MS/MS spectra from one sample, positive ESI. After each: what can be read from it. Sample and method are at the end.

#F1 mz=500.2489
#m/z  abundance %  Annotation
81.0704  12  C6H9+
93.0703  15  C7H9+
95.0860  18  C7H11+
97.0289  12  C5H5O2+
105.0703  14  C8H9+
107.0858  18  C8H11+
109.1015  11  C8H13+
119.0857  16  C9H11+
145.1012  35  C11H13+
147.1167  13  C11H15+
159.1168  49  C12H15+
173.1324  32  C13H17+
201.1637  82  C15H21+
219.1742  100  C15H23O+
Interpretation: Likely formula C24H34O10 ([M+NH4]+, ion C24H38NO10+). Likely class: Prenol lipids. Estimated probability 0.99. It comes off at 265 s.

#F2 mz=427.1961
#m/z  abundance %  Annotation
119.0858  11  C9H11+
145.1011  19  C11H13+
159.0807  11  C11H11O+
159.1170  15  C12H15+
161.0959  30  C11H13O+
173.1326  8  C13H17+
187.1119  8  C13H15O+
187.1482  28  C14H19+
197.1324  13  C15H17+
203.1428  17  C14H19O+
215.1429  100  C15H19O+
233.1534  100  C15H21O2+ loss of C6H10O7
251.1628  13
391.1749  8  C21H27O7+ loss of 2 H2O
Interpretation: Likely formula C21H30O9 ([M+H]+, ion C21H31O9+). Estimated probability 0.82. It comes off at 218 s.

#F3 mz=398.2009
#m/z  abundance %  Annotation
85.0290  28  C4H5O2+
87.0446  38  C4H7O2+
97.0288  100  C5H5O2+
99.0442  3
115.0392  61  C5H7O3+
133.0496  33  C5H9O4+
139.0389  6  C7H7O3+
143.0341  5  C6H7O4+
150.0760  18  C5H12NO4+
161.0444  11  C6H9O5+
193.0495  3
211.0602  8  C10H11O5+ loss of C6H21NO5
229.0704  12
257.0658  3
Interpretation: Likely formula C16H28O10 ([M+NH4]+, ion C16H32NO10+). Estimated probability 0.94. It comes off at 194 s.

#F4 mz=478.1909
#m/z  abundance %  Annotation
93.0703  3
117.0701  17  C9H9+
119.0856  3
135.0804  12  C9H11O+
145.0647  21  C10H9O+
149.0961  7  C10H13O+
163.0753  3
165.0911  2
177.0909  40  C11H13O2+
195.1015  100  C11H15O3+
281.1379  3
Interpretation: Likely formula C20H28O12 ([M+NH4]+, ion C20H32NO12+). Estimated probability 0.98. It comes off at 206 s.

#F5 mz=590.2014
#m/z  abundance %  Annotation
403.0954  15
435.1221  66
453.1326  24  C28H21O6+ loss of C4H11NO4
463.1171  96  C29H19O6+ loss of C3H13NO4
465.1320  18
467.1516  41
481.1271  60
495.1431  69  C30H23O7+ loss of C2H9NO3
509.1227  23  C30H21O8+ loss of C2H11NO2
513.1536  100  C30H25O8+ loss of C2H7NO2
523.1393  21  C31H23O8+ loss of CH9NO2
527.1708  32  C31H27O8+ loss of CH5NO2
541.1497  38  C31H25O9+ loss of CH7NO
573.1757  15  C32H29O10+ loss of NH3
Interpretation: Likely formula C32H28O10 ([M+NH4]+, ion C32H32NO10+). Estimated probability 0.92. It comes off at 323 s.

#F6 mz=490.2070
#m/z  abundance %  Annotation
147.0439  9  C9H7O2+
165.0544  3
175.0388  29  C10H7O3+
193.0494  28  C10H9O4+
207.0650  100  C11H11O4+
363.0857  3
Interpretation: Tentative composition C25H32NO9+. Estimated probability 0.51. It comes off at 305 s.

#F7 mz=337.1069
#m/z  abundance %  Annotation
179.0856  10  C14H11+ loss of C6H6O5
181.1012  10  C14H13+ loss of C6H4O5
193.1010  20  C15H13+ loss of C5H4O5
203.0704  16  C12H11O3+ loss of C8H6O2
206.0724  7
209.0966  5  C15H13O+ loss of C5H4O4
221.0960  45  C16H13O+ loss of C4H4O4
231.0804  8  C17H11O+ loss of C3H6O4
249.0909  39  C17H13O2+ loss of C3H4O3
259.0758  5  C18H11O2+ loss of C2H6O3
277.0859  28  C18H13O3+ loss of C2H4O2
291.1017  5  C19H15O3+ loss of CH2O2
309.1119  100  C19H17O4+ loss of CO
337.1067  19  C20H17O5+ (precursor)
Interpretation: Tentative composition C20H17O5+. Estimated probability 0.66. It comes off at 282 s.

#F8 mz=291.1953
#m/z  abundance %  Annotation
79.0549  28  C6H7+
81.0705  36  C6H9+
93.0706  20  C7H9+ loss of C11H18O3
117.0701  20  C9H9+ loss of C9H18O3
119.0860  44  C9H11+ loss of C9H16O3
125.0972  17  C8H13O+ loss of C10H14O2
131.0857  29  C10H11+ loss of C8H16O3
135.0804  30  C9H11O+ loss of C9H16O2
145.1012  42  C11H13+ loss of C7H14O3
147.0804  38  C10H11O+ loss of C8H16O2
157.1019  17  C12H13+ loss of C6H14O3
161.0966  17  C11H13O+ loss of C7H14O2
273.1851  81  C18H25O2+ loss of H2O
291.1955  100  C18H27O3+ (precursor)
Interpretation: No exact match. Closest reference: FA 18:2;O3 ([M+H-2H2O]+ 293.2111), shifted by -2.0157 (-H2). Ion formula C18H27O3+. Treat the relationship as a lead only. It comes off at 286 s.

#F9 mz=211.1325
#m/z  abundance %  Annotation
79.0549  33  C6H7+ loss of C6H12O3
81.0341  100  C5H5O+ loss of C7H14O2
81.0704  37  C6H9+ loss of C6H10O3
83.0497  29  C5H7O+ loss of C7H12O2
83.0861  51  C6H11+ loss of C6H8O3
91.0547  32  C7H7+ loss of C5H12O3
95.0496  39  C6H7O+ loss of C6H12O2
95.0860  25  C7H11+ loss of C5H8O3
105.0703  64  C8H9+ loss of C4H10O3
119.0858  27  C9H11+ loss of C3H8O3
133.0648  26  C9H9O+ loss of C3H10O2
165.0910  34  C10H13O2+ loss of C2H6O
175.1115  33  C12H15O+ loss of 2 H2O
193.1221  58  C12H17O2+ loss of H2O
Interpretation: Composition C12H19O3+; not identified further. Estimated probability 1.00. It comes off at 279 s.

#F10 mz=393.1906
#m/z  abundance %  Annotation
109.0651  23  C7H9O+
119.0857  21  C9H11+
145.1012  23  C11H13+
159.1168  19  C12H15+
161.0961  56  C11H13O+
173.0961  33  C12H13O+
175.1117  47  C12H15O+
187.1119  21  C13H15O+
187.1481  39  C14H19+
189.1274  38  C13H17O+
189.1636  20  C14H21+
215.1431  72  C15H19O+ loss of C6H10O6
217.1587  100  C15H21O+ loss of C6H8O6
233.1535  63  C15H21O2+ loss of C6H8O5
Interpretation: Likely formula C21H28O7 ([M+H]+, ion C21H29O7+). Estimated probability 0.76. It comes off at 251 s.

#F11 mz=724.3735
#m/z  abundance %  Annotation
85.0289  100  C4H5O2+
107.0861  17  C8H11+
119.0857  14  C9H11+
127.0387  14  C6H7O3+
129.0549  47  C6H9O3+
145.1011  14  C11H13+
147.0655  13  C6H11O4+
159.1167  38  C12H15+
173.1326  30  C13H17+
175.1485  38  C13H19+
193.1584  28  C13H21O+
201.1641  47  C15H21+
203.1800  17  C15H23+
219.1742  100  C15H23O+
Interpretation: Likely formula C33H54O16 ([M+NH4]+, ion C33H58NO16+). Likely class: Prenol lipids. Estimated probability 0.98. It comes off at 210 s.
Ranked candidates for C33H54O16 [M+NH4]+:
  0.14 CC(C=CC1=C(C)CC(OC2OC(CO)C(O)C(O)C2O)CC1(C)C)=CCOC1OC(COC2OC(C)C(O)C(O)C2O)C(O)C(O)C1O
  0.86 something else

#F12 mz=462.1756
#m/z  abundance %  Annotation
147.0439  10  C9H7O2+
165.0545  3
175.0389  28  C10H7O3+
193.0495  26  C10H9O4+
207.0650  100  C11H11O4+
363.0857  3
Interpretation: Tentative composition C23H28NO9+. Estimated probability 0.80. It comes off at 310 s.

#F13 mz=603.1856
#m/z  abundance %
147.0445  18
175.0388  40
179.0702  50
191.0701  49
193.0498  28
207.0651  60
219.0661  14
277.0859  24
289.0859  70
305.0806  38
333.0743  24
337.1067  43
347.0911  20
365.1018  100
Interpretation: No confident match or formula. It comes off at 314 s.

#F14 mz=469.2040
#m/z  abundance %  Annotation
119.0856  1  C9H11+
133.1014  1  C10H13+
135.0806  2  C9H11O+
175.1483  2  C13H19+
192.9398  2
195.0643  3
221.1166  4  C13H17O3+
243.0592  3
257.1506  4
275.1616  17  C15H24NaO3+ loss of C6H10O7
293.1726  2  C15H26NaO4+ loss of C6H8O6
433.1828  12
451.1927  5
469.2036  100  C21H34NaO10+ (precursor)
Interpretation: Likely formula C21H34O10 ([M+Na]+, ion C21H34NaO10+). Estimated probability 0.97. It comes off at 203 s.

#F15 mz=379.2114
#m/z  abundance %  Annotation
81.0705  22  C6H9+
85.0289  23  C4H5O2+
95.0860  29  C7H11+
105.0700  20  C8H9+
107.0858  23  C8H11+
119.0856  30  C9H11+
133.1012  16  C10H13+
145.1010  47  C11H13+
159.1168  66  C12H15+
173.1325  58  C13H17+
201.1637  100  C15H21+ loss of C6H10O6
203.1794  21  C15H23+ loss of C6H8O6
219.1742  17  C15H23O+ loss of C6H8O5
229.1586  19  C16H21O+ loss of C5H10O5
Interpretation: Composition C21H31O6+; not identified further. Likely class: Prenol lipids. Estimated probability 0.99. It comes off at 254 s.

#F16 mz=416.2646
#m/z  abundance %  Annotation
85.0290  10  C4H5O2+
95.0860  11  C7H11+
107.0858  12  C8H11+
119.0857  18  C9H11+
121.1014  12  C9H13+
145.1012  18  C11H13+
159.1168  29  C12H15+
161.1325  11  C12H17+
173.1325  11  C13H17+
175.1481  71  C13H19+
177.1638  12  C13H21+
191.1794  12  C14H23+
201.1637  54  C15H21+
219.1742  100  C15H23O+ loss of C6H15NO6
Interpretation: Likely formula C21H34O7 ([M+NH4]+, ion C21H38NO7+). Estimated probability 0.96. It comes off at 240 s.

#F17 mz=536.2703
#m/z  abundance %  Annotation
81.0705  7  C6H9+
95.0860  17  C7H11+
97.0289  9  C5H5O2+
105.0702  6  C8H9+
107.0859  12  C8H11+
109.1015  14  C8H13+
119.0858  7  C9H11+
147.1167  14  C11H15+
159.0287  6  C6H7O5+
161.1324  10  C12H17+
175.1480  10  C13H19+
203.1794  100  C15H23+
221.1899  46  C15H25O+
245.0289  7  C9H9O8+
Interpretation: Composition C24H42NO12+; not identified further. Estimated probability 0.92. It comes off at 249 s.

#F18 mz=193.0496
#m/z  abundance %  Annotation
91.0547  6  C7H7+ loss of C3H2O4
105.0703  4  C8H9+ loss of C2O4
119.0493  7  C8H7O+ loss of C2H2O3
119.0856  1
129.0204  1
133.0648  2
147.0440  41  C9H7O2+ loss of CH2O2
161.0490  1
161.0608  2
165.0546  17  C9H9O3+ loss of CO
175.0389  15  C10H7O3+ loss of H2O
175.1482  1
193.0495  100  C10H9O4+ (precursor)
Interpretation: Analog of Pyrenocine A (CC=CC(=O)c1c(OC)cc(=O)oc1C); mass difference -16.0313, -CH4. So [M+H]+ of C10H8O4. Treat the relationship as a lead only. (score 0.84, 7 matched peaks) Co-elutes with F12, which gives this ion as a fragment: possibly formed in the source. It comes off at 307 s.

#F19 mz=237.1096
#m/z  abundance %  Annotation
81.0704  4  C6H9+ loss of C5H9NaO4
95.0860  8  C7H11+ loss of C4H7NaO4
105.0702  6  C8H9+ loss of C3H9NaO4
107.0860  8  C8H11+ loss of C3H7NaO4
109.1015  5  C8H13+ loss of C3H5NaO4
111.0808  14  C7H11O+ loss of C4H7NaO3
119.0857  6  C9H11+ loss of C2H7NaO4
145.1011  8  C11H13+ loss of H5NaO4
159.1169  9
161.1324  7
173.1324  8
201.1637  14
219.1742  11
237.1101  100  C11H18NaO4+ (precursor)
Interpretation: Composition C11H18NaO4+; not identified further. Possibly formed in the source. Estimated probability 0.97. It comes off at 207 s.

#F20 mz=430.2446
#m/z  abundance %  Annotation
97.0288  24  C5H5O2+
105.0702  29  C8H9+
119.0857  29  C9H11+
131.0857  27  C10H11+
143.0854  37  C11H11+
145.1012  50  C11H13+
157.1011  78  C12H13+
159.1167  45  C12H15+
171.1166  35  C13H15+
173.1324  22  C13H17+
187.1479  22  C14H19+
199.1481  100  C15H19+
201.1637  22  C15H21+
217.1587  47  C15H21O+
Interpretation: Likely formula C21H32O8 ([M+NH4]+, ion C21H36NO8+). Likely class: Prenol lipids. Estimated probability 0.99. It comes off at 217 s.

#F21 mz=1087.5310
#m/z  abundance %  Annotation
83.0497  52  C5H7O+
85.0290  85  C4H5O2+
97.0288  65  C5H5O2+
107.0857  29  C8H11+
111.0445  50  C6H7O2+
129.0547  47  C6H9O3+
135.1168  34  C10H15+
175.1481  38  C13H19+
187.1480  49  C14H19+
201.1639  29  C15H21+
205.1585  100  C14H21O+
395.2931  33
435.3246  50
453.3347  38
Interpretation: Composition C53H83O23+; not identified further. Likely class: Prenol lipids. Estimated probability 0.98. It comes off at 238 s.

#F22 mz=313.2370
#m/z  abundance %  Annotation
81.0703  19  C6H9+
93.0703  19  C7H9+
95.0860  14  C7H11+
99.0808  29  C6H11O+
107.0859  14  C8H11+
109.1013  17  C8H13+
135.1169  18  C10H15+ loss of C8H18O4
141.1274  57
151.1119  13  C10H15O+ loss of C8H18O3
161.1325  13  C12H17+ loss of C6H16O4
163.1119  18  C11H15O+ loss of C7H18O3
169.1222  24  C10H17O2+ loss of C8H16O2
277.2163  73  C18H29O2+ loss of 2 H2O
295.2265  100  C18H31O3+ loss of H2O
Interpretation: Level 3: related to FA 18:2;O, with +O (+15.9949 Da). Likely C18H32O4, observed as [M+H]+. The link is tentative. It comes off at 285 s.

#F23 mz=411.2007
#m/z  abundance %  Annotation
97.0288  77  C5H5O2+
145.1011  16  C11H13+
157.1010  8  C12H13+
159.0803  12  C11H11O+
159.1168  11  C12H15+
161.0960  30  C11H13O+
173.0960  12  C12H13O+
187.1480  32  C14H19+
197.1323  8  C15H17+
203.1430  16  C14H19O+
215.1429  100  C15H19O+ loss of C6H12O7
217.1584  14  C15H21O+ loss of C6H10O7
233.1534  85  C15H21O2+ loss of C6H10O6
251.1639  16  C15H23O3+ loss of C6H8O5
Interpretation: Likely formula C21H30O8 ([M+H]+, ion C21H31O8+). Estimated probability 0.81. It comes off at 237 s.

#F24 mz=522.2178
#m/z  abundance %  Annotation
93.0703  2
97.0288  16  C5H5O2+
115.0393  3
117.0701  12  C9H9+
135.0805  9  C9H11O+
145.0648  15  C10H9O+
149.0960  5  C10H13O+
163.0749  2
177.0910  32  C11H13O2+
195.1016  100  C11H15O3+
Interpretation: Likely formula C22H32O13 ([M+NH4]+, ion C22H36NO13+). Likely class: Prenol lipids. Estimated probability 0.98. It comes off at 194 s.

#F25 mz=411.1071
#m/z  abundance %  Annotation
173.0233  11
187.0389  10  C11H7O3+
191.0337  15  C10H7O4+
205.0494  100  C11H9O4+
206.0572  42  C11H10O4+•
207.0650  15  C11H11O4+
219.0648  11  C12H11O4+ loss of C10H8O4
291.0646  8
319.0596  10  C19H11O5+ loss of C3H8O3
347.0551  5  C20H11O6+ loss of C2H8O2
351.0858  6  C20H15O6+ loss of C2H4O2
379.0805  9
397.0912  5  C21H17O8+ loss of CH2
411.1034  5  C22H19O8+ (precursor)
Interpretation: Tentative composition C22H19O8+. Estimated probability 0.52. It comes off at 311 s.

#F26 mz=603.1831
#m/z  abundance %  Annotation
187.0369  3
189.0534  13  C9H10NaO3+
191.0697  5  C11H11O3+
201.0525  9  C10H10NaO3+
371.1080  3
375.0844  4
377.1015  5  C22H17O6+
378.1068  5
390.1098  4
393.0938  20
408.1175  96  C21H21NaO7+•
409.1272  7  C21H22NaO7+ loss of C10H10O4
573.1707  4
603.1829  100  C31H32NaO11+ (precursor)
Interpretation: Likely formula C31H32O11 ([M+Na]+, ion C31H32NaO11+). Estimated probability 0.99. It comes off at 260 s.
Ranked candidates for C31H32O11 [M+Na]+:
  0.16 COc1cc(C(=O)C(CO)Oc2c(OC)cc(C3Oc4c(OC)cc(C=CC=O)cc4C3CO)cc2OC)ccc1O (in silico)
  0.84 something else

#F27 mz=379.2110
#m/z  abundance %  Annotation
85.0290  40  C4H5O2+
97.0289  19  C5H5O2+
105.0703  15  C8H9+
107.0860  14  C8H11+
131.0857  15  C10H11+
143.0856  49  C11H11+
145.1012  33  C11H13+
157.1011  54  C12H13+
159.1169  31  C12H15+
171.1169  66  C13H15+
187.1480  19  C14H19+ loss of C7H12O6
199.1480  100  C15H19+ loss of C6H12O6
201.1637  16  C15H21+ loss of C6H10O6
217.1586  80  C15H21O+ loss of C6H10O5
Interpretation: Composition C21H31O6+; not identified further. Estimated probability 1.00. It comes off at 207 s.

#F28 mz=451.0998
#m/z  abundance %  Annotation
145.1014  4
147.1167  3
187.1488  3
201.0531  4  C10H10NaO3+
201.1644  3
204.1832  3
213.0376  4  C7H10NaO6+
229.0471  81  C11H10NaO4+
231.0480  5  C7H12NaO7+
245.0419  91  C11H10NaO5+
375.0855  5  C20H16NaO6+ loss of C2H4O3
407.1100  100  C21H20NaO7+ loss of CO2
419.2033  5
451.1046  9  C22H20NaO9+ (precursor)
Interpretation: Likely formula C22H20O9 ([M+Na]+, ion C22H20NaO9+). Estimated probability 0.90. It comes off at 250 s.

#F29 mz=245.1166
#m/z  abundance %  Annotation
111.0807  30  C7H11O+ loss of C8H6O2
142.0777  31  C11H10+•
143.0855  35  C11H11+ loss of C4H6O3
156.0935  31  C12H12+•
157.1011  56  C12H13+ loss of C3H4O3
171.1168  76  C13H15+ loss of C2H2O3
175.1116  99  C12H15O+ loss of C3H2O2
185.0961  36  C13H13O+ loss of C2H4O2
189.1273  25  C13H17O+ loss of C2O2
199.1116  100  C14H15O+ loss of CH2O2
202.0986  35  C13H14O2+•
203.1066  51  C13H15O2+ loss of C2H2O
217.1222  72  C14H17O2+ loss of CO
245.1172  62  C15H17O3+ (precursor)
Interpretation: Composition C15H17O3+; not identified further. Likely class: Prenol lipids. Estimated probability 1.00. It comes off at 295 s.

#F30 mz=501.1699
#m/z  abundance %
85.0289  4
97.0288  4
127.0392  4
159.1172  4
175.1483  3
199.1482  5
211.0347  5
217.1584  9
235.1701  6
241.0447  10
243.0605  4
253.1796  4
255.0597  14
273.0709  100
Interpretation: Unassigned. It comes off at 211 s.

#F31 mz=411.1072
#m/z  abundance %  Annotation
173.0233  13
187.0389  13  C11H7O3+
191.0338  15  C10H7O4+
205.0494  100  C11H9O4+
207.0649  15  C11H11O4+
219.0648  12  C12H11O4+ loss of C10H8O4
263.0700  5  C17H11O3+ loss of C5H8O5
291.0649  10  C18H11O4+ loss of C4H8O4
319.0598  10  C19H11O5+ loss of C3H8O3
347.0549  5  C20H11O6+ loss of C2H8O2
351.0861  8  C20H15O6+ loss of C2H4O2
379.0807  10  C21H15O7+ loss of CH4O
397.0914  6  C21H17O8+ loss of CH2
411.1068  6  C22H19O8+ (precursor)
Interpretation: Tentative composition C22H19O8+. Estimated probability 0.52. It comes off at 255 s.

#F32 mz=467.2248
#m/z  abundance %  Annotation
85.0289  16  C4H5O2+
95.0859  16  C7H11+
107.0857  13  C8H11+
119.0855  14  C9H11+
127.0388  14  C6H7O3+
133.1013  13  C10H13+
145.1011  28  C11H13+
147.1168  14  C11H15+
159.1168  27  C12H15+
173.1326  13  C13H17+
201.1636  42  C15H21+
219.1738  18  C15H23O+
417.1880  14
467.2270  100  C24H35O9+ (precursor)
Interpretation: Composition C24H35O9+; not identified further. Likely class: Prenol lipids. Estimated probability 0.99. It comes off at 235 s.

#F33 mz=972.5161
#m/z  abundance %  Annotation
85.0289  56  C4H5O2+
95.0859  11  C7H11+
109.1013  11  C8H13+
121.1014  13  C9H13+
129.0546  27  C6H9O3+
175.1479  10  C13H19+
177.1636  19  C13H21+
189.1635  13  C14H21+
201.1636  17  C15H21+
239.1791  10  C18H23+
285.1844  17  C19H25O2+
389.3200  20  C29H41+
435.3253  100  C30H43O2+
453.3361  13  C30H45O3+
Interpretation: Likely formula C48H74O19 ([M+NH4]+, ion C48H78NO19+). Estimated probability 0.98. It comes off at 246 s.
Ranked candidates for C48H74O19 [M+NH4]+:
  0.32 CC1OC(OC2C(OC3C(OC4CCC5(C)C(CCC6(C)C5CC=C5C7CC8(C)CC(OC8=O)C7(C)CCC56C)C4(C)CO)OC(C(=O)O)C(O)C3O)OC(CO)C(O)C2O)C(O)C(O)C1O
  0.06 Dumortierinoside A, CC1OC(OC2C(OC3C(OC4CCC5(C)C(CCC6(C)C5CC=C5C7CC(C)(C)CC(O)C78CC(OC8=O)C56C)C4(C)C)OC(C(=O)O)C(O)C3O)OC(CO)C(O)C2O)C(O)C(O)C1O
  0.06 CC1OC(OC2C(OC3C(OC4CCC5(C)C(CCC6(C)C5CC=C5C7CC(C)(C(=O)O)CC(=O)C7(C)CCC56C)C4(C)C)OC(C(=O)O)C(O)C3O)OC(CO)C(O)C2O)C(O)C(O)C1O
  0.56 something else

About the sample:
Organism or sample type: Stachytarpheta cayennensis
Mass spectrometer: Q Exactive
Sample metadata: material: plant; extract: methanol-water (4:1); method: C18 reverse phase, positive mode, Q Exactive; latitude and longitude as deposited: 21.62 N, 158.02 W
Dataset: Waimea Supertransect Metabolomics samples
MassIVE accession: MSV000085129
